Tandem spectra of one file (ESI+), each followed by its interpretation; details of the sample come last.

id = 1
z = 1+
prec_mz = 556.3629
120.080: 644 [C8H10N+],
121.083: 47,
135.115: 48 [C10H15+],
159.115: 58 [C12H15+],
166.086: 1000 [C9H12NO2+],
167.090: 85,
177.124: 45,
185.132: 59 [C14H17+],
199.147: 43 [C15H19+],
213.161: 53 [C16H21+],
319.242: 75 [C24H31+],
337.252: 144 [C24H33O+],
338.254: 44,
355.264: 75 [C24H35O2+],
502.330: 68 [C33H44NO3+ (3 H2O lost)],
520.338: 118 [C33H46NO4+ (2 H2O lost)]
Phe-CA, CC(CCC(=O)NC(Cc1ccccc1)C(=O)O)C1CCC2C3C(O)CC4CC(O)CCC4(C)C3CC(O)C12C or a close isomer (C33H49NO6, [M+H]+). Elutes at 5.3 min.

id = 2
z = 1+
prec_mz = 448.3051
105.070: 164,
107.086: 187 [C8H11+],
123.118: 157,
133.102: 222 [C10H13+],
135.116: 416 [C10H15+],
147.116: 330 [C11H15+],
149.095: 134 [C10H13O+],
149.136: 259,
158.082: 270 [C7H12NO3+],
159.116: 276 [C12H15+],
161.131: 230 [C12H17+],
163.148: 205,
169.101: 163,
173.132: 224 [C13H17+],
187.146: 202 [C14H19+],
201.163: 148 [C15H21+],
203.144: 163 [C14H19O+],
211.146: 352 [C16H19+],
213.162: 257 [C16H21+],
215.175: 234,
217.160: 161,
225.162: 272 [C17H21+],
227.181: 191,
229.158: 301 [C16H21O+],
229.194: 166 [C17H25+],
239.175: 191,
245.186: 176 [C17H25O+],
321.256: 283 [C24H33+ (C2H9NO5 lost)],
337.252: 767 [C24H33O+ (C2H9NO4 lost)],
338.255: 242,
339.266: 1000 [C24H35O+ (C2H7NO4 lost)],
355.260: 458 [C24H35O2+ (C2H7NO3 lost)],
412.281: 453,
414.299: 832,
415.304: 153,
430.301: 226
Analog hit: glycodeoxycholic acid | CC(CCC(=O)NCC(=O)O)C1CCC2C3CCC4CC(O)CCC4(C)C3CC(O)C12C | [M+H-H2O]+ | delta +15.9949 | +O. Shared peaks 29, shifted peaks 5. That gives C26H42NO5+. The formula is firmer than the structure. Elutes at 5.4 min.

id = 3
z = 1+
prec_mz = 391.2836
105.071: 74 [C8H9+],
107.088: 188,
119.087: 206 [C9H11+],
121.101: 231 [C9H13+],
131.084: 96 [C10H11+],
133.100: 169 [C10H13+],
135.114: 101,
143.085: 90,
145.101: 143 [C11H13+],
146.105: 72,
147.117: 178 [C11H15+],
149.130: 130 [C11H17+],
159.116: 286 [C12H15+],
161.132: 129 [C12H17+],
171.117: 84 [C13H15+],
173.132: 103 [C13H17+],
175.148: 128 [C13H19+],
185.132: 107 [C14H17+],
187.149: 149 [C14H19+],
199.148: 175 [C15H19+ (C9H20O4 lost)],
201.162: 195 [C15H21+ (C9H18O4 lost)],
211.148: 93 [C16H19+ (C8H20O4 lost)],
213.163: 259 [C16H21+ (C8H18O4 lost)],
215.179: 1000 [C16H23+ (C8H16O4 lost)],
216.182: 205,
225.162: 106,
243.172: 112,
261.183: 113 [C17H25O2+ (C7H14O2 lost)],
309.258: 373 [C23H33+ (CH6O4 lost)],
327.268: 386 [C23H35O+ (CH2O2 + H2O lost)],
328.273: 78,
337.252: 181 [C24H33O+ (3 H2O lost)],
355.263: 312 [C24H35O2+ (2 H2O lost)],
356.265: 73,
373.274: 118 [C24H37O3+ (H2O lost)],
389.243: 72
[M+H]+, C24H38O4, CC(CCC(=O)O)C1CCC2C3CCC4CC(O)CCC4(C)C3CC(=O)C12C, 12-Ketolithocholic acid [level 2] No standard was run, so an isomer is possible. (Lipids and lipid-like molecules / Steroids and steroid derivatives). Elutes at 5.4 min.

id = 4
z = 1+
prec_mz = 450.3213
105.070: 223,
107.084: 387 [C8H11+],
119.085: 215 [C9H11+],
147.118: 207,
149.097: 158,
149.131: 189 [C11H17+],
155.085: 162,
159.112: 206,
161.137: 308,
169.100: 166,
173.132: 184 [C13H17+],
175.146: 312 [C13H19+],
185.131: 175 [C14H17+],
187.150: 198,
189.133: 166,
189.164: 253 [C14H21+],
203.143: 209 [C14H19O+],
211.145: 371 [C16H19+],
213.164: 348 [C16H21+],
215.176: 376 [C16H23+],
227.175: 234,
229.157: 337 [C16H21O+],
229.195: 186 [C17H25+],
243.174: 250 [C17H23O+],
243.207: 223 [C18H27+],
245.189: 152 [C17H25O+],
257.190: 166 [C18H25O+ (C8H19NO4 lost)],
297.257: 227 [C22H33+ (C4H11NO5 lost)],
306.203: 149,
321.257: 666 [C24H33+ (C2H11NO5 lost)],
339.267: 1000 [C24H35O+ (C2H9NO4 lost)],
340.271: 207,
407.360: 163,
414.301: 895 [C26H40NO3+ (2 H2O lost)],
415.301: 399,
431.240: 149
C26H43NO5, [M+H]+: glycodeoxycholic acid or an isomer (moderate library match). CC(CCC(=O)NCC(=O)O)C1CCC2C3CCC4CC(O)CCC4(C)C3CC(O)C12C. Elutes at 5.4 min.

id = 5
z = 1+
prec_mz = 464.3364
95.085: 128,
107.083: 264,
133.101: 128 [C10H13+],
143.089: 129,
146.107: 116,
147.116: 166 [C11H15+],
149.130: 256 [C11H17+],
151.108: 148,
159.116: 153 [C12H15+],
161.129: 156,
172.093: 114,
173.135: 140,
175.112: 152,
185.133: 172 [C14H17+],
187.146: 206 [C14H19+],
189.127: 122,
199.144: 131,
201.166: 229,
203.143: 196 [C14H19O+],
211.147: 167 [C16H19+],
213.162: 132 [C16H21+],
215.176: 375 [C16H23+],
225.162: 266 [C17H21+],
229.158: 236 [C16H21O+],
229.191: 152,
243.173: 195 [C17H23O+],
243.210: 129 [C18H27+],
251.183: 106,
283.209: 130,
295.240: 117,
321.254: 560 [C24H33+ (C3H13NO5 lost)],
339.268: 780 [C24H35O+ (C3H11NO4 lost)],
340.272: 234,
400.236: 106,
428.314: 1000 [C27H42NO3+ (2 H2O lost)],
429.315: 402
Level 3: C27H45NO5 | [M+H]+ | CC(CCC(=O)NCCC(=O)O)C1CCC2C3CCC4CC(O)CCC4(C)C3CC(O)C12C or isomer The isomer CC(CCC(=O)N(C)CC(=O)O)C1CCC2C3CCC4CC(O)CCC4(C)C3CC(O)C12C fits about as well. Elutes at 5.6 min.

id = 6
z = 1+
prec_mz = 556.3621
107.085: 48 [C8H11+],
121.102: 44 [C9H13+],
133.099: 48 [C10H13+],
135.115: 66 [C10H15+],
136.075: 359 [C8H10NO+],
147.115: 62 [C11H15+],
161.133: 48 [C12H17+],
165.054: 392 [C9H9O3+],
175.148: 57 [C13H19+],
177.127: 65 [C12H17O+],
182.080: 1000 [C9H12NO3+],
183.083: 77,
185.135: 51,
189.126: 43,
201.163: 76 [C15H21+],
203.145: 47,
211.148: 70 [C16H19+],
213.163: 92 [C16H21+],
215.180: 196 [C16H23+],
225.162: 80 [C17H21+],
227.180: 75 [C17H23+],
229.159: 90 [C16H21O+],
229.196: 45 [C17H25+],
230.162: 44,
231.174: 51 [C16H23O+],
239.179: 63 [C18H23+],
243.174: 66 [C17H23O+],
257.189: 43 [C18H25O+],
264.122: 75 [C14H18NO4+],
321.256: 403 [C24H33+],
322.258: 75,
339.268: 474 [C24H35O+],
340.272: 149,
520.341: 461 [C33H46NO4+ (2 H2O lost)],
521.344: 186,
522.344: 49
Tyr-DCA, C33H49NO6, [M+H]+, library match (level 2). SMILES CC(CCC(=O)NC(Cc1ccc(O)cc1)C(=O)O)C1CCC2C3CCC4CC(O)CCC4(C)C3CC(O)C12C The spectrum does not separate it from Tyr-HDCA (CC(CCC(=O)NC(Cc1ccc(O)cc1)C(=O)O)C1CCC2C3CC(O)C4CC(O)CCC4(C)C3CCC12C). Elutes at 5.6 min.

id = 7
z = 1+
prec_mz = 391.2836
95.085: 109 [C7H11+],
105.069: 122 [C8H9+],
107.085: 167 [C8H11+],
109.101: 114 [C8H13+],
119.085: 121 [C9H11+],
131.083: 87 [C10H11+],
133.101: 185 [C10H13+],
135.114: 94,
145.101: 751 [C11H13+],
146.103: 93,
147.116: 180 [C11H15+],
149.133: 333 [C11H17+],
157.100: 90 [C12H13+],
159.116: 248 [C12H15+],
161.133: 202 [C12H17+],
171.117: 103 [C13H15+],
173.132: 99 [C13H17+],
175.146: 85 [C13H19+],
185.132: 240 [C14H17+],
187.148: 121 [C14H19+],
199.147: 479 [C15H19+ (C9H20O4 lost)],
201.164: 232 [C15H21+ (C9H18O4 lost)],
209.134: 81 [C16H17+ (C8H22O4 lost)],
213.163: 298 [C16H21+ (C8H18O4 lost)],
215.178: 297 [C16H23+ (C8H16O4 lost)],
227.141: 101,
227.179: 146 [C17H23+ (C7H16O4 lost)],
245.152: 118 [C16H21O2+ (C8H18O2 lost)],
309.257: 1000 [C23H33+ (CH6O4 lost)],
310.259: 189,
319.241: 162 [C24H31+ (H8O4 lost)],
327.269: 89 [C23H35O+ (CH2O2 + H2O lost)],
337.252: 220 [C24H33O+ (3 H2O lost)],
355.262: 694 [C24H35O2+ (2 H2O lost)],
356.265: 97,
373.273: 187 [C24H37O3+ (H2O lost)]
[M+H]+, C24H38O4, CC(CCC(=O)O)C1CCC2C3CCC4CC(O)CCC4(C)C3CC(=O)C12C, 12-Ketolithocholic acid [level 2]. Elutes at 5.7 min.

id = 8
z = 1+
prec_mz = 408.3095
119.083: 153,
123.079: 101 [C8H11O+],
133.100: 181 [C10H13+],
145.100: 151 [C11H13+],
147.115: 132 [C11H15+],
157.098: 114,
159.119: 132,
161.130: 184 [C12H17+],
169.100: 114 [C13H13+],
171.116: 155 [C13H15+],
173.135: 98,
185.134: 127,
187.143: 96,
199.148: 216 [C15H19+],
213.163: 207 [C16H21+ (C8H21NO4 lost)],
221.151: 94 [C14H21O2+ (C10H21NO2 lost)],
227.145: 94,
227.178: 235,
229.159: 94,
241.193: 98,
245.156: 143,
247.168: 188 [C16H23O2+ (C8H19NO2 lost)],
259.164: 126,
297.216: 96,
315.230: 122 [C21H31O2+ (C3H11NO2 lost)],
319.240: 242 [C24H31+ (H11NO4 lost)],
322.312: 343 [C21H40NO+ (C3H2O3 lost)],
323.313: 146,
337.251: 484 [C24H33O+ (H9NO3 lost)],
338.258: 204,
353.245: 214,
355.263: 1000 [C24H35O2+ (2 H2O + NH3 lost)],
356.265: 369,
371.258: 102,
373.271: 242 [C24H37O3+ (H2O + NH3 lost)],
391.282: 154 [C24H39O4+ (NH3 lost)]
The ion is C24H42NO4+. Class: Steroids and steroid derivatives. Elutes at 5.8 min.

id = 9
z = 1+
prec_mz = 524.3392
104.051: 99 [C4H10NS+],
119.084: 79 [C9H11+],
133.031: 237 [C5H9O2S+],
133.100: 108 [C10H13+],
135.116: 103 [C10H15+],
147.117: 121 [C11H15+],
149.129: 87,
150.057: 1000 [C5H12NO2S+],
151.061: 78,
157.100: 76,
159.115: 92 [C12H15+],
161.131: 79 [C12H17+],
175.147: 81 [C13H19+],
199.146: 86 [C15H19+],
201.164: 69 [C15H21+],
211.148: 134,
213.162: 109 [C16H21+],
215.177: 210 [C16H23+],
225.164: 97,
227.177: 96 [C17H23+],
229.159: 229,
229.195: 80,
231.173: 85 [C16H23O+],
232.097: 156,
239.177: 90 [C18H23+],
241.193: 78 [C18H25+],
243.170: 100,
295.243: 74,
297.220: 124 [C21H29O+],
321.255: 529,
322.261: 172,
339.266: 959,
340.270: 283,
440.313: 111,
488.318: 843 [C29H46NO3S+ (2 H2O lost)],
489.320: 230
Putatively Met-DCA (C29H49NO5S, [M+H]+): C1CC2C(CC(O)C3(C)C(C(C)CCC(=O)NC(CCSC)C(=O)O)CCC23)C2(C)CCC(O)CC12 Could also be Met-CDCA (CSCCC(NC(=O)CCC(C)C1CCC2C3C(O)CC4CC(O)CCC4(C)C3CCC12C)C(=O)O). Elutes at 5.9 min.

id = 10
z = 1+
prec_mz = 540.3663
120.080: 497 [C8H10N+],
133.100: 56 [C10H13+],
135.116: 70 [C10H15+],
145.100: 58 [C11H13+],
147.117: 60 [C11H15+],
149.059: 59 [C9H9O2+],
149.132: 48 [C11H17+],
159.116: 72 [C12H15+],
161.132: 64 [C12H17+],
166.085: 1000 [C9H12NO2+],
167.088: 112,
173.132: 50 [C13H17+],
185.131: 49 [C14H17+],
187.148: 62 [C14H19+],
199.147: 64 [C15H19+],
201.162: 71 [C15H21+],
203.142: 61 [C14H19O+],
211.149: 114 [C16H19+],
213.163: 102 [C16H21+],
215.179: 183 [C16H23+],
225.161: 93 [C17H21+],
227.178: 73 [C17H23+],
229.157: 174 [C16H21O+],
229.192: 72 [C17H25+],
231.174: 73 [C16H23O+],
239.178: 67 [C18H23+],
243.173: 68 [C17H23O+],
248.127: 107 [C14H18NO3+],
257.189: 50 [C18H25O+],
297.220: 66 [C21H29O+],
321.257: 420 [C24H33+],
322.259: 105,
339.267: 645 [C24H35O+],
340.270: 160,
504.345: 644 [C33H46NO3+ (2 H2O lost)],
505.347: 259
[M+H]+ of Phe-DCA (C33H49NO5); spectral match. c1ccccc1CC(NC(=O)CCC(C)C1CCC2C3CCC4CC(O)CCC4(C)C3CC(O)C12C)C(=O)O Alternative with the same formula: Phenylalanine conjugated chenodeoxycholic acid (CC(CCC(=O)NC(Cc1ccccc1)C(=O)O)C1CCC2C3C(O)CC4CC(O)CCC4(C)C3CCC12C). Elutes at 6.2 min.

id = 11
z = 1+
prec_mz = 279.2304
77.038: 57,
79.055: 133 [C6H7+],
81.070: 232 [C6H9+ (C12H22O2 lost)],
91.055: 101 [C7H7+ (C11H24O2 lost)],
93.070: 218 [C7H9+ (C11H22O2 lost)],
95.086: 1000 [C7H11+ (C11H20O2 lost)],
96.097: 59,
105.068: 156 [C8H9+ (C10H22O2 lost)],
107.087: 282,
108.088: 58,
109.101: 280 [C8H13+ (C10H18O2 lost)],
117.070: 140 [C9H9+ (C9H22O2 lost)],
119.086: 66 [C9H11+ (C9H20O2 lost)],
121.102: 122 [C9H13+ (C9H18O2 lost)],
123.116: 73 [C9H15+ (C9H16O2 lost)],
130.077: 48,
131.085: 313 [C10H11+ (C8H20O2 lost)],
133.100: 102 [C10H13+ (C8H18O2 lost)],
135.117: 114 [C10H15+ (C8H16O2 lost)],
137.131: 112 [C10H17+ (C8H14O2 lost)],
145.100: 114 [C11H13+ (C7H18O2 lost)],
147.119: 72,
149.129: 48,
161.138: 54,
163.146: 59 [C12H19+ (C6H12O2 lost)],
173.131: 140,
185.129: 46,
187.147: 68,
219.052: 64
C18H30O2, [M+H]+: FA 18:3 or an isomer (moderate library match). The chain is known only by its carbons and double bonds. Elutes at 6.5 min.

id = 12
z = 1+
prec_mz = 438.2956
155.010: 52 [C3H8O5P+],
266.283: 1000 [C18H36N+ (C3H9O6P lost)],
267.285: 191,
284.292: 223 [C18H38NO+ (C3H7O5P lost)],
364.259: 54 [C18H39NO4P+ (C3H6O2 lost)],
420.284: 51 [C21H43NO5P+ (H2O lost)],
438.295: 56 [C21H45NO6P+ precursor]
Tentative: LPE O-16:1 (C21H44NO6P, [M+H]+). Class: ether lysophosphatidylethanolamine. Elutes at 6.6 min.

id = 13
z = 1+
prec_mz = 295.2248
77.039: 109 [C6H5+],
91.054: 547 [C7H7+],
93.071: 390 [C7H9+],
95.048: 245 [C6H7O+],
95.085: 327 [C7H11+],
97.066: 161 [C6H9O+ (C12H22O2 lost)],
98.107: 83,
105.071: 321 [C8H9+ (C10H22O3 lost)],
106.073: 95,
107.049: 179 [C7H7O+ (C11H24O2 lost)],
107.084: 338 [C8H11+ (C10H20O3 lost)],
109.101: 132 [C8H13+ (C10H18O3 lost)],
117.069: 132 [C9H9+ (C9H22O3 lost)],
119.084: 429 [C9H11+ (C9H20O3 lost)],
120.088: 117,
121.101: 246 [C9H13+ (C9H18O3 lost)],
133.100: 196 [C10H13+ (C8H18O3 lost)],
135.117: 437 [C10H15+ (C8H16O3 lost)],
137.096: 167 [C9H13O+ (C9H18O2 lost)],
143.085: 78 [C11H11+ (C7H20O3 lost)],
146.102: 90,
147.114: 118,
151.110: 1000 [C10H15O+ (C8H16O2 lost)],
152.114: 138,
153.128: 229 [C10H17O+ (C8H14O2 lost)],
154.133: 109,
161.131: 255 [C12H17+ (C6H14O3 lost)],
163.109: 362,
164.118: 78,
165.127: 121 [C11H17O+ (C7H14O2 lost)],
179.142: 774 [C12H19O+ (C6H12O2 lost)],
180.143: 108,
185.128: 107,
189.128: 115,
221.151: 93 [C14H21O2+ (C4H10O lost)],
277.216: 122 [C18H29O2+ (H2O lost)]
The ion is C18H31O3+. Elutes at 6.6 min.

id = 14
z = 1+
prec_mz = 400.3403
85.028: 596 [C4H5O2+],
95.085: 58 [C7H11+],
98.986: 41,
109.101: 81 [C8H13+],
144.099: 175,
157.101: 25 [C12H13+],
239.234: 130 [C16H31O+ (C7H15NO3 lost)],
296.293: 51 [C19H38NO+ (C4H8O3 lost)],
341.267: 287 [C20H37O4+ (C3H9N lost)],
342.268: 38,
400.338: 1000 [C23H46NO4+ precursor]
The ion is C23H46NO4+. Class: Fatty Acyls. Elutes at 6.7 min.

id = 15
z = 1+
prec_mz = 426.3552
85.029: 333 [C4H5O2+],
86.032: 27,
93.073: 29,
95.083: 47,
107.087: 24,
120.081: 31 [C8H10N+],
121.101: 37 [C9H13+],
125.095: 28 [C8H13O+],
135.112: 49,
144.101: 149 [C7H14NO2+],
149.025: 104,
149.130: 29,
151.108: 26,
163.145: 27,
166.052: 159,
187.143: 38,
199.145: 25 [C15H19+],
202.105: 29 [C9H16NO4+],
243.226: 27,
247.239: 85 [C18H31+ (C7H17NO4 lost)],
265.244: 27,
266.262: 25,
277.213: 40,
283.187: 39 [C16H27O4+ (C9H21N lost)],
297.206: 73 [C17H29O4+ (C8H19N lost)],
311.221: 26 [C18H31O4+ (C7H17N lost)],
318.272: 32,
319.278: 35,
324.322: 39 [C21H42NO+ (C4H6O3 lost)],
351.182: 27,
364.281: 458 [C22H38NO3+ (C3H10O lost)],
365.288: 41,
367.278: 143 [C22H39O4+ (C3H9N lost)],
368.283: 44,
408.308: 27,
426.354: 1000 [C25H48NO4+ precursor]
[M+H]+ of CAR 18:1, C25H47NO4 (rule-based lipid annotation). Double-bond position and branching are not determined. Elutes at 6.8 min.

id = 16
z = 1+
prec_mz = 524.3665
104.106: 151 [C5H14NO+],
124.999: 54 [C2H6O4P+],
184.072: 1000 [C5H15NO4P+],
185.075: 49,
341.302: 111 [C21H41O3+ (C5H14NO4P lost)],
506.355: 42 [C26H53NO6P+ (H2O lost)],
524.366: 125 [C26H55NO7P+ precursor]
lysophosphatidylcholine; LPC 18:0; C26H54NO7P; [M+H]+. Branching and the place of the chain on the backbone are not determined. Elutes at 7.2 min.

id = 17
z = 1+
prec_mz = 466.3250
155.009: 57 [C3H8O5P+],
294.313: 1000 [C20H40N+ (C3H9O6P lost)],
295.316: 203,
312.323: 234 [C20H42NO+ (C3H7O5P lost)],
392.289: 53 [C20H43NO4P+ (C3H6O2 lost)],
448.312: 44 [C23H47NO5P+ (H2O lost)],
466.324: 56 [C23H49NO6P+ precursor]
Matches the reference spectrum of LPE O-18:1: C23H48NO6P, ion [M+H]+. The chain is known only by its carbons and double bonds. Compound class: ether lysophosphatidylethanolamine. Elutes at 7.2 min.

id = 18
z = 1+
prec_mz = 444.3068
119.048: 133 [C8H7O+],
123.043: 146 [C7H7O2+],
136.074: 1000 [C8H10NO+],
137.078: 101,
147.043: 142 [C9H7O2+],
165.053: 783 [C9H9O3+],
166.056: 47,
182.079: 370 [C9H12NO3+],
183.081: 47
FA 18:2 amide of tyrosine, C27H41NO4, [M+H]+ (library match). Elutes at 7.2 min.

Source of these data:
Species: Mus musculus
Mass spectrometer: impact
Sample: material: caecum tissue; extract: methanol-water (1:1); health: healthy; method: C18 RP-UHPLC, Bruker Maxis Impact, positive ESI
Dataset: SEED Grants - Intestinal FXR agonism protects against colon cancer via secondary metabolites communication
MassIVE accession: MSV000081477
